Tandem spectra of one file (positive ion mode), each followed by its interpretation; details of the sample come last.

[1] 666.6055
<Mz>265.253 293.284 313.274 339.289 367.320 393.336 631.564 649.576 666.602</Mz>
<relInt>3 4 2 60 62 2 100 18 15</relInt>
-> DG 18:1_20:1, C41H76O5, [M+NH4]+; diacylglycerol by its class-specific fragments. Chain lengths come from the fragments; sn-positions and double-bond positions are open. Elutes at 8.5 min.
Peak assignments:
m/z 666.602 precursor
m/z 649.576 C41H77O5+ (loss of NH3)
m/z 631.564 C41H75O4+ (loss of H2O + NH3)
m/z 367.320 C23H43O3+
m/z 339.289 C21H39O3+

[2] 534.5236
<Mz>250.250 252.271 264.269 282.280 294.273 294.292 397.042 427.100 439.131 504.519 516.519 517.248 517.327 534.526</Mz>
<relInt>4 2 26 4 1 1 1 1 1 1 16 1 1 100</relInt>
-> Head-group and chain ions give ceramide: Cer 18:1;O2/17:0, C35H69NO3, [M+H-H2O]+. Elutes at 8.5 min.
Peak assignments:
m/z 534.526 precursor
m/z 282.280 C18H36NO+
m/z 264.269 C18H34N+

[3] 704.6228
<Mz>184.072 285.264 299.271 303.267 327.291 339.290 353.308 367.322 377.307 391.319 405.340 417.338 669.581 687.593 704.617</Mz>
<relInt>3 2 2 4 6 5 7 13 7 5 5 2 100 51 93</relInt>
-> C44H82NO5+; most likely C44H78O5 as [M+NH4]+. No structure assigned. Confidence 0.98. Elutes at 8.6 min.
Peak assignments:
m/z 704.617 precursor
m/z 687.593 C44H79O5+ (loss of NH3)
m/z 669.581 C44H77O4+ (loss of H2O + NH3)
m/z 391.319 C25H43O3+
m/z 377.307 C24H41O3+
m/z 367.322 C23H43O3+
m/z 339.290 C21H39O3+
m/z 327.291 C20H39O3+

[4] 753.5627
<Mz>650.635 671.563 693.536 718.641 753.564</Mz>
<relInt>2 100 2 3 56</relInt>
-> Not annotated. Elutes at 8.6 min.

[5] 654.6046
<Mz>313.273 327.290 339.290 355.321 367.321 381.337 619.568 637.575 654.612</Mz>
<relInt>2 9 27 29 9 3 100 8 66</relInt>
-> Fragments are those of a diacylglycerol. Mass fits DG 18:1_19:0, C40H76O5, as [M+NH4]+. Elutes at 8.6 min.
Peak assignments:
m/z 637.575 C40H77O5+ (loss of NH3)
m/z 619.568 C40H75O4+ (loss of H2O + NH3)
m/z 367.321 C23H43O3+
m/z 355.321 C22H43O3+
m/z 339.290 C21H39O3+
m/z 327.290 C20H39O3+

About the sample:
Source: Homo sapiens
Sample metadata: strain: HuH-7_Lok; treatment: BSA-oleate; material: HuH-7_Lok liver cell line cells; dose: 200 µM oleate for 24 h; medium: delipidated serum DMEM; genotype: PNPLA3 knockdown (shRNA)
Dataset: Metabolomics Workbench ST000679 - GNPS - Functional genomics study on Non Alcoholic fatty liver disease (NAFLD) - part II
